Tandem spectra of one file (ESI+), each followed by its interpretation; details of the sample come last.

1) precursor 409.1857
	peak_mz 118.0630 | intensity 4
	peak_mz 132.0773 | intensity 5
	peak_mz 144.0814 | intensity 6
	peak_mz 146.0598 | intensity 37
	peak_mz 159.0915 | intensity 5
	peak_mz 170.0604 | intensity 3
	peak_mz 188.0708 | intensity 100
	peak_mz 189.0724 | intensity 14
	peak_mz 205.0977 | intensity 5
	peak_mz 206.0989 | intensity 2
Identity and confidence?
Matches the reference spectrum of Tryptophan. Formula C11H12N2O2, ion [2M+H]+, structure NC(Cc1c[nH]c2ccccc12)C(=O)O. Compound class: Organoheterocyclic compounds / Indoles and derivatives. It comes off at 0.9 min.
Peak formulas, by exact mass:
159.0915: C10H11N2+
146.0598: C9H8NO+

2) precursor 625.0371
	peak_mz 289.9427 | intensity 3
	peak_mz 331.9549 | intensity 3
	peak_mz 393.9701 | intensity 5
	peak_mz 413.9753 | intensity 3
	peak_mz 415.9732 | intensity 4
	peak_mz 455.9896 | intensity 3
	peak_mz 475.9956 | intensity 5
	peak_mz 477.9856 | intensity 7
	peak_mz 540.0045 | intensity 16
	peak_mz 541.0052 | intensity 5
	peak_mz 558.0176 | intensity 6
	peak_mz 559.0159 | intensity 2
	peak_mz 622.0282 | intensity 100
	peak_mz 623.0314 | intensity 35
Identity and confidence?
Unknown. It comes off at 1.1 min.

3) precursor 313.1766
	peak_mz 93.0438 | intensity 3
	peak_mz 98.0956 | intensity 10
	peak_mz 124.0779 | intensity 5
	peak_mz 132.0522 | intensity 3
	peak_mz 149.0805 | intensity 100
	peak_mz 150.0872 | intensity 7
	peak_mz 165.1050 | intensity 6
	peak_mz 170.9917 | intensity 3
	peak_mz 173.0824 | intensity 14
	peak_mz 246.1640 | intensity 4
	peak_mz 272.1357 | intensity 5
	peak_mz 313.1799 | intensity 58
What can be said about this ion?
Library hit: Tofacitinib; C16H20N6O; [M+H]+; CC1CCN(C(=O)CC#N)CC1N(C)c1ncnc2[nH]ccc12. (Organoheterocyclic compounds / Piperidines). It comes off at 2.5 min.
Peak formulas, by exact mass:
173.0824: C9H9N4+ (C7H12N2O lost)
98.0956: C6H12N+
93.0438: C5H5N2+

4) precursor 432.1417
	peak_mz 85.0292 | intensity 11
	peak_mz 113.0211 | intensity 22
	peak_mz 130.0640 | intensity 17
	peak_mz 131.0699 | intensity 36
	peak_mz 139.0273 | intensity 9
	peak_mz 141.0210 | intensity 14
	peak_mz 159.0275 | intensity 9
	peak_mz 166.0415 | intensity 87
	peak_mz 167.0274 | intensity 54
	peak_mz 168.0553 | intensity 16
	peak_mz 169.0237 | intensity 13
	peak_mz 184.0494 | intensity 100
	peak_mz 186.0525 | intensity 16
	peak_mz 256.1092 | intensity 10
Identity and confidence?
Ion C19H27ClNO8+, likely [M+H]+ of C19H26ClNO8; structure open. Class: Organooxygen compounds. Confidence 0.90. It comes off at 2.8 min.
Chance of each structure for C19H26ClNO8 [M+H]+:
CC(NC(C)(C)COC1OC(C(=O)O)C(O)C(O)C1O)C(=O)c1cccc(Cl)c1 (in silico): 16%
CC1NC(C)(C)COC1(OC1OC(C(=O)O)C(O)C(O)C1O)c1cccc(Cl)c1: 16%
other: 68%
Peak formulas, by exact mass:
256.1092: C13H19ClNO2+ (C6H8O6 lost)
168.0553: C12H8O+•
166.0415: C9H9ClN+
159.0275: C6H7O5+
131.0699: C6H11O3+
130.0640: C9H8N+

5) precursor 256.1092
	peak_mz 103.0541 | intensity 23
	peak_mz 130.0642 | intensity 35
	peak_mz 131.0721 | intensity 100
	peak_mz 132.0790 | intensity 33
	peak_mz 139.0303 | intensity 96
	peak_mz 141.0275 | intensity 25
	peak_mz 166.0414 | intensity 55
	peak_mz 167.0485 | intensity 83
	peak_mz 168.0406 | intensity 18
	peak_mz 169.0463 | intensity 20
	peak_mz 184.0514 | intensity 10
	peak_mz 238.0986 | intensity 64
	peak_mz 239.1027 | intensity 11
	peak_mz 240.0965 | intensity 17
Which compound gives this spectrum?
C13H18ClNO2, [M+H]+: Radafaxine or an isomer (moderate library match). CC1NC(C)(C)COC1(O)c1cccc(Cl)c1. Belongs to Oxazinanes. It comes off at 3.0 min.
Peak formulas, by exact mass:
238.0986: C13H17ClNO+ (H2O lost)
184.0514: C9H11ClNO+ (C4H8O lost)
167.0485: C9H10ClN+•
166.0414: C9H9ClN+ (C4H10O2 lost)
139.0303: C8H8Cl+ (C5H11NO2 lost)
131.0721: C9H9N+•
130.0642: C9H8N+ (C4H11ClO2 lost)
103.0541: C8H7+ (C5H12ClNO2 lost)

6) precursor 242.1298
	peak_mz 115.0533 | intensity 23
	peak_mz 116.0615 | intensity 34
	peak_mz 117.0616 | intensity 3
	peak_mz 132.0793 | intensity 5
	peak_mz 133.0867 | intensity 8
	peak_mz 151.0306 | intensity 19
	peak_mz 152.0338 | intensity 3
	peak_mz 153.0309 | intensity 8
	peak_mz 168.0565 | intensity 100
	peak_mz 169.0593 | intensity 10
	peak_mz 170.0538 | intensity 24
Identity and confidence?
threo-Dihydrobupropion, CC(NC(C)(C)C)C(O)c1cccc(Cl)c1; C13H20ClNO, [M+H]+. No standard was run. Class: Benzene and substituted derivatives. Confidence 0.90. It comes off at 3.5 min.
Chance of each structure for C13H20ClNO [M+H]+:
threo-Dihydrobupropion, CC(NC(C)(C)C)C(O)c1cccc(Cl)c1: 90%
other: 10%
Peak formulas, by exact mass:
168.0565: C9H11ClN+ (C4H10O lost)
132.0793: C9H10N+ (C4H11ClO lost)
116.0615: C9H8+•
115.0533: C9H7+ (C4H14ClNO lost)

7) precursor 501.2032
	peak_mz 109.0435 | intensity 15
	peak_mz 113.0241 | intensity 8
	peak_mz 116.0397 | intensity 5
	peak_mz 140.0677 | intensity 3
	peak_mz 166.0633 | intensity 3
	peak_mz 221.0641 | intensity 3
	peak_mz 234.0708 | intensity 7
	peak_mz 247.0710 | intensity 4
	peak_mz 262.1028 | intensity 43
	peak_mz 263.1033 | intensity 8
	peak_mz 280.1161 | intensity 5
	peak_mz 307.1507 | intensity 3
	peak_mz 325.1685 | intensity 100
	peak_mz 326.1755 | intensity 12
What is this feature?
Ion C26H30FN2O7+, likely [M+H]+ of C26H29FN2O7; structure open. Confidence 0.92. It comes off at 3.9 min.
Chance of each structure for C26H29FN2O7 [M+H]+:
CN(C)CCC=C(c1ccc(F)cc1)c1ccc(C#N)cc1COC1OC(C(=O)O)C(O)C(O)C1O (in silico): 9%
CCN(CCCC1(c2ccc(F)cc2)OCc2cc(C#N)ccc21)C1OC(C(=O)O)C(O)C(O)C1O (in silico): 3%
C[N+](C)(CCCC1(c2ccc(F)cc2)OCc2cc(C#N)ccc21)C1OC(C(=O)[O-])C(O)C(O)C1O (in silico): 3%
other: 85%
Peak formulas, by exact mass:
326.1755: C17H25FNO4+ (C9H5NO3 lost)
280.1161: C14H18NO5+
234.0708: C16H9FN+
113.0241: C2H6FO4+
109.0435: C7H6F+

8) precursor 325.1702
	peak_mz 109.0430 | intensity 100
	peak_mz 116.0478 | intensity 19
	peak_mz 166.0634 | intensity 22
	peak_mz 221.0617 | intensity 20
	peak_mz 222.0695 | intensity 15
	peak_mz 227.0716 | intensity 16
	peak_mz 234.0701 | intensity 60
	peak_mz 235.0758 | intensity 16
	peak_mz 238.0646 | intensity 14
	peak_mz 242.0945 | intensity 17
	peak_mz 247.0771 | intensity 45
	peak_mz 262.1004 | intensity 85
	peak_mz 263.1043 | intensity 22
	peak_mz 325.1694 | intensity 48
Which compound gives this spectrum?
[M+H]+ of Citalopram (C20H21FN2O); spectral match. c1cc(F)ccc1C1(CCCN(C)C)OCc2cc(C#N)ccc21. Class: Benzene and substituted derivatives. It comes off at 4.1 min.
Peak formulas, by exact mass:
325.1694: C20H22FN2O+ (precursor)
262.1004: C18H13FN+ (C2H9NO lost)
247.0771: C17H10FN+•
238.0646: C15H9FNO+ from *C1(c2ccc(F)cc2)OCc2cc(C#N)ccc21
222.0695: C15H9FN+ (C5H13NO lost)
221.0617: C15H8FN+•

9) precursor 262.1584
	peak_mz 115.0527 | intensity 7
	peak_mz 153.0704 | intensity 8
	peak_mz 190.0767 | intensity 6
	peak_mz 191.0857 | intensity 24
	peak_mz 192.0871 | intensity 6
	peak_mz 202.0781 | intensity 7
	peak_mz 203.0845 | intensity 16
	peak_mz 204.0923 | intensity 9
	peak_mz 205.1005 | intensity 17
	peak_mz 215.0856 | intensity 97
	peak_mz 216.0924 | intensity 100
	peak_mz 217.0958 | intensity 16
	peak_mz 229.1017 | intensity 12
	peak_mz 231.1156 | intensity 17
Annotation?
Composition C19H20N+; not identified further. Class: Dibenzocycloheptenes. Confidence 1.00. It comes off at 4.4 min.
Peak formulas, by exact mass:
231.1156: C18H15+ (CH5N lost)
216.0924: C17H12+•
205.1005: C16H13+ (C3H7N lost)
203.0845: C16H11+ (C3H9N lost)
191.0857: C15H11+ (C4H9N lost)

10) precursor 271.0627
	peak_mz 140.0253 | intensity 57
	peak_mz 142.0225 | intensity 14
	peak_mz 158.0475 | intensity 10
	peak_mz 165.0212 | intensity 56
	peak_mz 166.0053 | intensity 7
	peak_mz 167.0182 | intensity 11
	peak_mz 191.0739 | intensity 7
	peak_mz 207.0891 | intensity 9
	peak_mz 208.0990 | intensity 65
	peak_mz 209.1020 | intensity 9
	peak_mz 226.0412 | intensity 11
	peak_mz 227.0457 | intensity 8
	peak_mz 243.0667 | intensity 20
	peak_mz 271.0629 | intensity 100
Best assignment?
Ion C15H12ClN2O+, likely [M+H]+ of C15H11ClN2O; structure open. Class: Benzodiazepines. Confidence 1.00. It comes off at 4.5 min.
Chance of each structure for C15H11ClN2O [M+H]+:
Nordiazepam, OC1=Nc2ccc(Cl)cc2C(c2ccccc2)=NC1: 30%
7-chloro-5-phenyl-1H-1,4-benzodiazepin-3-ol, OC1=CNc2ccc(Cl)cc2C(c2ccccc2)=N1: 16%
6-chloro-3-phenyl-2H-quinoxaline-1-carbaldehyde, O=CN1CC(c2ccccc2)=Nc2cc(Cl)ccc21: 6%
8-chloro-5-phenyl-1,3-dihydro-1,4-benzodiazepin-2-one, O=C1CN=C(c2ccccc2)c2ccc(Cl)cc2N1: 6%
6-chloro-4-phenyl-1,2-dihydroquinazoline-2-carbaldehyde, O=CC1N=C(c2ccccc2)c2cc(Cl)ccc2N1: 5%
other: 37%
Peak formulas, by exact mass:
271.0629: C15H12ClN2O+ (precursor)
243.0667: C14H12ClN2+ (CO lost)
226.0412: C14H9ClN+ (CH3NO lost)
208.0990: C14H12N2+•
166.0053: C8H5ClNO+ (C7H7N lost)
165.0212: C8H6ClN2+ (C7H6O lost)
158.0475: C9H6N2O+•
140.0253: C7H7ClN+ (C8H5NO lost)

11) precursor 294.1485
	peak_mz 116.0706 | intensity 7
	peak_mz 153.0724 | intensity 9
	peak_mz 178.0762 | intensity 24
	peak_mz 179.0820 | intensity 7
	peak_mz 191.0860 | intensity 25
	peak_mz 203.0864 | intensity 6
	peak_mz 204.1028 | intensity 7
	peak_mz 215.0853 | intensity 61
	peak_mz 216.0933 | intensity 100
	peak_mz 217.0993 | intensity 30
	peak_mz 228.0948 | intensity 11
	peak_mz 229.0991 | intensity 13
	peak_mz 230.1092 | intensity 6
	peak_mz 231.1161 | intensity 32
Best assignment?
Composition C19H20NO2+; not identified further. Confidence 0.99. It comes off at 4.6 min.
Peak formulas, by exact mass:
231.1161: C18H15+ (CH5NO2 lost)
216.0933: C17H12+•
215.0853: C17H11+ (C2H9NO2 lost)
178.0762: C14H10+•
116.0706: C5H10NO2+ (C14H10 lost)

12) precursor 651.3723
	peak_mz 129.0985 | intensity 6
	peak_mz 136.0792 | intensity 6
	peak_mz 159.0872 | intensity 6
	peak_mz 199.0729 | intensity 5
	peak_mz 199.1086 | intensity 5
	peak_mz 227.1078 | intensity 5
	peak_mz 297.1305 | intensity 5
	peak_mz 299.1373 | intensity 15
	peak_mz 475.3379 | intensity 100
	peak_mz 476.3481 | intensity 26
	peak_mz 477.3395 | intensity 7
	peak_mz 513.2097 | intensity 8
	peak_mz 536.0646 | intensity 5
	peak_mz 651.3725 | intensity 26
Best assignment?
Ion C33H56NaO11+, likely [M+Na]+ of C33H56O11; structure open. Confidence 0.90. It comes off at 4.9 min.
Chance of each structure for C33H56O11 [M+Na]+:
CC(CC(CC(C)(C)O)OC1OC(C(=O)O)C(O)C(O)C1O)C1CCC2C3C(O)CC4CC(O)CCC4(C)C3CC(O)C12C: 10%
other: 90%
Peak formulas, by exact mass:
651.3725: C33H56NaO11+ (precursor)
476.3481: C29H48O5+•
475.3379: C27H48NaO5+ (C6H8O6 lost)
297.1305: C13H22NaO6+
199.1086: C12H16NaO+
199.0729: C11H12NaO2+

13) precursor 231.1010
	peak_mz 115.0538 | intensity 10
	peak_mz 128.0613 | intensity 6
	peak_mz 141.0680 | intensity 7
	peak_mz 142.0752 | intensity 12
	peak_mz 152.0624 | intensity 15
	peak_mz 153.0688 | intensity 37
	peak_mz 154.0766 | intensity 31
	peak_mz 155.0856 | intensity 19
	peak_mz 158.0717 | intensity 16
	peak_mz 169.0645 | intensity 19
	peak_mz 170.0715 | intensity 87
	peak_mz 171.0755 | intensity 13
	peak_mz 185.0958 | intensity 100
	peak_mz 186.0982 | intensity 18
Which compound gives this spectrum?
Ion C14H15O3+, likely [M+H]+ of C14H14O3; structure open. Class: Naphthalenes. Confidence 0.97. It comes off at 5.0 min.
Peak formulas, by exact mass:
185.0958: C13H13O+ (CH2O2 lost)
170.0715: C12H10O+•
169.0645: C12H9O+ (C2H6O2 lost)
158.0717: C11H10O+•
155.0856: C12H11+ (C2H4O3 lost)
154.0766: C12H10+•
153.0688: C12H9+ (C2H6O3 lost)
152.0624: C12H8+•
115.0538: C9H7+ (C5H8O3 lost)

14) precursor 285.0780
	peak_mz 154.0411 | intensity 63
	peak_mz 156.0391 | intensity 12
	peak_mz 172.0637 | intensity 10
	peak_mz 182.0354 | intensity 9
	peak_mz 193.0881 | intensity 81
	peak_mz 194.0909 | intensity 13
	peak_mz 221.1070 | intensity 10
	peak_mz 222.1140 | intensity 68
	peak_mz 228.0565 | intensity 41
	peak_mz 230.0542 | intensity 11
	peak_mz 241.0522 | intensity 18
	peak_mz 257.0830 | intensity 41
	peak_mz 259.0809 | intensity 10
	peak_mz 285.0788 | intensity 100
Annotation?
Ion C16H14ClN2O+, likely [M+H]+ of C16H13ClN2O; structure open. Class: Benzodiazepines. Confidence 1.00. It comes off at 5.0 min.
Peak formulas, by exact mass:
285.0788: C16H14ClN2O+ (precursor)
257.0830: C15H14ClN2+ (CO lost)
241.0522: C14H10ClN2+ (C2H4O lost)
228.0565: C14H11ClN+ (C2H3NO lost)
222.1140: C15H14N2+•
221.1070: C15H13N2+ (CHClO lost)
193.0881: C14H11N+•
182.0354: C9H9ClNO+ (C7H5N lost)
154.0411: C8H9ClN+ (C8H5NO lost)

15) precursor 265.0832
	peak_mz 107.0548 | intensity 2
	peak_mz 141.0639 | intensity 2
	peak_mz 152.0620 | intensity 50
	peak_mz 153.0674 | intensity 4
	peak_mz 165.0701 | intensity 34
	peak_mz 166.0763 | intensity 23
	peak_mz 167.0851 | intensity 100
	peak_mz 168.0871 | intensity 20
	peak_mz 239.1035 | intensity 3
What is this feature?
Not annotated. It comes off at 5.1 min.

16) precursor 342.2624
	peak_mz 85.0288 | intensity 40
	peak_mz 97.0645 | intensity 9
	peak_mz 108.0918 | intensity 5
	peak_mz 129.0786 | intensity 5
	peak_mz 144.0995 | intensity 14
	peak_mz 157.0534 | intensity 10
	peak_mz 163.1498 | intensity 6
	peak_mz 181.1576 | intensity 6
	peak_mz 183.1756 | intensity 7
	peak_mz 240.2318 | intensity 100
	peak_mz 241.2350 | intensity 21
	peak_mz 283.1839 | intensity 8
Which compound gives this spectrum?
Composition C19H36NO4+; not identified further. Class: Fatty Acyls. Confidence 1.00. It comes off at 5.2 min.
Peak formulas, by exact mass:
240.2318: C15H30NO+ (C4H6O3 lost)
181.1576: C12H21O+ (C7H15NO3 lost)
97.0645: C6H9O+
85.0288: C4H5O2+

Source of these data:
Organism: Homo sapiens
Mass spectrometer: maXis
Study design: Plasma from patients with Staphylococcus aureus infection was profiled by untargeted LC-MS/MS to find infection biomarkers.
Material: plasma
Data set: S aureus infection biomarkers
Keywords: GNPS, Metabolomics, plasma, human
